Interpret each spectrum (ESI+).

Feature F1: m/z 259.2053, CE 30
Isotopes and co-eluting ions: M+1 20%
strong (>30%): 175.1480 [C13H19+ (loss of C5H8O)] 259.2055 [C18H27O+ precursor]
medium (5-30%): 69.0698 [C5H9+] 71.0491 [C4H7O+] 85.0647 [C5H9O+] 95.0854 [C7H11+] 105.0699 [C8H9+] 107.0854 [C8H11+] 109.1012 [C8H13+] 119.0855 [C9H11+] 121.1012 [C9H13+] 123.1168 [C9H15+] 131.0855 [C10H11+] 133.1012 [C10H13+] 135.0804 [C9H11O+] 145.1011 [C11H13+] 147.1169 [C11H15+] 157.1012 [C12H13+] 159.1167 [C12H15+] 161.1325 [C12H17+ (loss of C6H10O)] 171.1167 [C13H15+ (loss of C5H12O)] 173.1325 [C13H17+ (loss of C5H10O)] 176.1526 185.1324 [C14H17+ (loss of C4H10O)] 201.1638 [C15H21+ (loss of C3H6O)] 203.1434 [C14H19O+ (loss of C4H8)] 241.1949 [C18H25+ (loss of H2O)]
weak (<5%): 81.0698 [C6H9+] 83.0855 [C6H11+] 111.0801 [C7H11O+] 143.0855 [C11H11+] 177.1276 [C12H17O+ (loss of C6H10)] 189.1275 [C13H17O+ (loss of C5H10)] 189.1628 [C14H21+ (loss of C4H6O)] 199.1485 [C15H19+ (loss of C3H8O)] 215.1791 [C16H23+ (loss of C2H4O)]
Best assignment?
Ion formula C18H27O+; adduct and structure open. It comes off at 294 s.

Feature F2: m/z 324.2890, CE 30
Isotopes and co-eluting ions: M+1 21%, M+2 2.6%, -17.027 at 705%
strong (>30%): 62.0600 [C2H8NO+]
medium (5-30%): 67.0542 [C5H7+] 71.0855 [C5H11+] 81.0698 [C6H9+] 93.0698 [C7H9+] 95.0855 [C7H11+] 99.0804 [C6H11O+] 109.1012 [C8H13+] 121.1011 [C9H13+] 135.1167 [C10H15+] 179.1430 [C12H19O+] 277.2162 278.2198 324.2903 [C20H38NO2+ precursor]
weak (<5%): 55.0543 69.0699 [C5H9+] 79.0543 83.0855 107.0855 [C8H11+] 119.0855 123.1170 133.1013 147.1167 149.1324 151.1119 161.1325 180.1463 245.2262 306.2805 307.2619 [C20H35O2+ (loss of NH3)]
Identity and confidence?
Lipid NAE 18:2 (C20H37NO2, [M+H]+); chains and positions are not fixed. It comes off at 294 s.

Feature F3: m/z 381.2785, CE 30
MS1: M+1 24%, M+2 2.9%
strong (>30%): 105.0699 [C8H9+]
medium (5-30%): 381.2781 [C26H37O2+ precursor]
weak (<5%): 93.0699 106.0732 135.1168
Which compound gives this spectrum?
Ion formula probably C26H37O2+. It comes off at 297 s.

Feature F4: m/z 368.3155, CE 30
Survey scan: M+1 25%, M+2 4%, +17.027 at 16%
strong (>30%): 69.0699 [C5H9+] 71.0856 [C5H11+] 81.0700 [C6H9+] 91.0541 [C7H7+] 95.0856 [C7H11+] 105.0694 [C8H9+] 121.1011 [C9H13+] 179.1431 [C12H19O+] 277.2160 349.2725 350.2747
medium (5-30%): 67.0542 [C5H7+] 72.0809 83.0858 [C6H11+] 86.0603 86.0967 92.0578 93.0701 [C7H9+] 97.1015 [C7H13+] 106.0866 107.0852 [C8H11+] 109.1009 [C8H13+] 114.0550 117.0700 [C9H9+] 118.0866 119.0857 [C9H11+] 123.1173 [C9H15+] 132.1021 133.1013 [C10H13+] 135.1169 [C10H15+] 141.0699 [C11H9+] 147.1170 [C11H15+] 149.1326 [C11H17+] 322.3145 331.2633 332.2672
Best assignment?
Ion formula C22H42NO3+; adduct and structure open. It comes off at 293 s.

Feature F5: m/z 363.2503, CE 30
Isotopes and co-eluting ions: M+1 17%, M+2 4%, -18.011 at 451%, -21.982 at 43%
strong (>30%): 363.2488 [C20H36NaO4+ precursor]
medium (5-30%): 105.0697 [C8H9+] 303.2291 [C18H32NaO2+ (loss of C2H4O2)]
weak (<5%): 55.0542 [C4H7+] 57.0698 [C4H9+] 67.0543 [C5H7+] 69.0699 [C5H9+] 71.0855 [C5H11+] 81.0698 [C6H9+] 83.0100 [C2H4NaO2+] 83.0856 [C6H11+] 89.0597 93.0696 [C7H9+] 95.0854 [C7H11+] 97.1010 [C7H13+] 104.0703 107.0854 [C8H11+] 109.1014 [C8H13+] 119.0854 [C9H11+] 121.1011 [C9H13+] 123.0800 [C8H11O+] 123.1171 [C9H15+] 133.0857 133.1007 [C10H13+] 135.1165 [C10H15+] 145.1011 [C11H13+] 147.1169 [C11H15+] 149.1326 [C11H17+] 179.1433 [C12H19O+] 219.1741 [C15H23O+] 234.1592 235.1307 [C12H20NaO3+] 275.1999 [C18H27O2+ (loss of C2H9NaO2)] 300.2884 317.2462 [C19H34NaO2+ (loss of CH2O2)] 345.2812
Identity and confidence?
C20H36NaO4+; most likely C20H36O4 as [M+Na]+. No structure assigned. It comes off at 295 s.

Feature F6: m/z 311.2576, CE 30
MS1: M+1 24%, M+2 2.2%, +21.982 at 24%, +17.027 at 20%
strong (>30%): 67.0542 [C5H7+] 69.0699 [C5H9+] 81.0699 [C6H9+] 95.0855 [C7H11+] 109.1011 [C8H13+] 121.1012 [C9H13+] 123.1168 [C9H15+] 139.1118 [C9H15O+] 261.2213 [C18H29O+ (loss of CH6O2)] 279.2319 [C18H31O2+ (loss of CH4O)] 280.2354
medium (5-30%): 55.0544 [C4H7+] 71.0492 [C4H7O+] 79.0542 [C6H7+] 82.0731 83.0855 [C6H11+] 85.0648 [C5H9O+] 93.0698 [C7H9+] 96.0888 97.0647 [C6H9O+] 97.1011 [C7H13+] 107.0855 [C8H11+] 110.1045 111.1165 [C8H15+] 122.1047 124.1203 133.1014 [C10H13+] 135.1168 [C10H15+] 137.1327 [C10H17+] 147.1171 [C11H15+] 149.1327 [C11H17+] 173.1329 217.1438 243.2117 [C18H27+ (loss of CH8O3)] 262.2249 311.2592 [C19H35O3+ precursor]
Identity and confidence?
Ion formula C19H35O3+; adduct and structure open. Likely class: Fatty Acyls. It comes off at 293 s.

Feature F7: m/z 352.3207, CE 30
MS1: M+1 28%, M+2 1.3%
strong (>30%): 81.0699 [C6H9+] 95.0855 [C7H11+] 109.1011 [C8H13+] 335.2946 [C22H39O2+ (loss of NH3)] 352.3228 [C22H42NO2+ precursor]
medium (5-30%): 55.0543 [C4H7+] 57.0699 [C4H9+] 67.0542 [C5H7+] 69.0699 [C5H9+] 71.0855 [C5H11+] 83.0855 [C6H11+] 93.0699 [C7H9+] 97.1012 [C7H13+] 107.0855 [C8H11+] 121.1011 [C9H13+] 123.1168 [C9H15+] 135.1168 [C10H15+] 137.1325 [C10H17+] 141.1274 [C9H17O+] 142.1589 149.1326 [C11H17+] 151.1481 [C11H19+] 161.1324 [C12H17+] 195.1745 [C13H23O+] 307.2995 [C21H39O+ (loss of CH3NO)] 317.2835 [C22H37O+ (loss of H2O + NH3)] 336.2981
weak (<5%): 79.0543 111.1168 [C8H15+] 119.0858 133.1011 [C10H13+] 153.1274 [C10H17O+] 163.1481 165.1639 251.2008 [C16H27O2+] 299.2736 [C22H35+ (loss of 2 H2O + NH3)]
What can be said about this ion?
Ion formula C22H42NO2+; adduct and structure open. May be an in-source fragment. It comes off at 295 s.

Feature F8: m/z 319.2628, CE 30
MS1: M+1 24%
strong (>30%): 93.0698 [C7H9+] 107.0855 [C8H11+] 121.1012 [C9H13+] 135.1168 [C10H15+] 149.1324 [C11H17+] 319.2630 [C21H35O2+ precursor]
medium (5-30%): 57.0699 [C4H9+] 60.0443 67.0543 [C5H7+] 69.0699 [C5H9+] 71.0855 [C5H11+] 79.0542 [C6H7+] 81.0698 [C6H9+] 83.0854 [C6H11+] 89.0596 95.0855 [C7H11+] 105.0699 [C8H9+] 109.1012 [C8H13+] 119.0855 [C9H11+] 123.1167 [C9H15+] 133.1011 [C10H13+] 147.1169 [C11H15+] 159.1166 [C12H15+] 161.1326 [C12H17+] 163.1481 [C12H19+] 175.1486 [C13H19+] 241.1955 [C18H25+ (loss of C3H10O2)] 256.2635 259.2054 [C18H27O+ (loss of C3H8O)] 277.2166 [C18H29O2+ (loss of C3H6)]
weak (<5%): 55.0543 [C4H7+] 145.1011 [C11H13+] 151.0962 163.1118 [C11H15O+] 171.1170 [C13H15+] 177.1280 [C12H17O+]
What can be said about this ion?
Ion formula C21H35O2+; adduct and structure open. It comes off at 293 s.

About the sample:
Organism: Medicago sativa (alfalfa silage)
Mass spectrometer: Thermo Orbitrap Exploris 120
Method: positive mode
Material: alfalfa silage
Treatment: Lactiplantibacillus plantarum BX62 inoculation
Sample: factor: BX62 inoculation; chromatography: Reversed phase; Phenomenex Kinetex HILIC (50 x 2.1 mm, 2.6 μm); sample source: BX62 Silage
Title: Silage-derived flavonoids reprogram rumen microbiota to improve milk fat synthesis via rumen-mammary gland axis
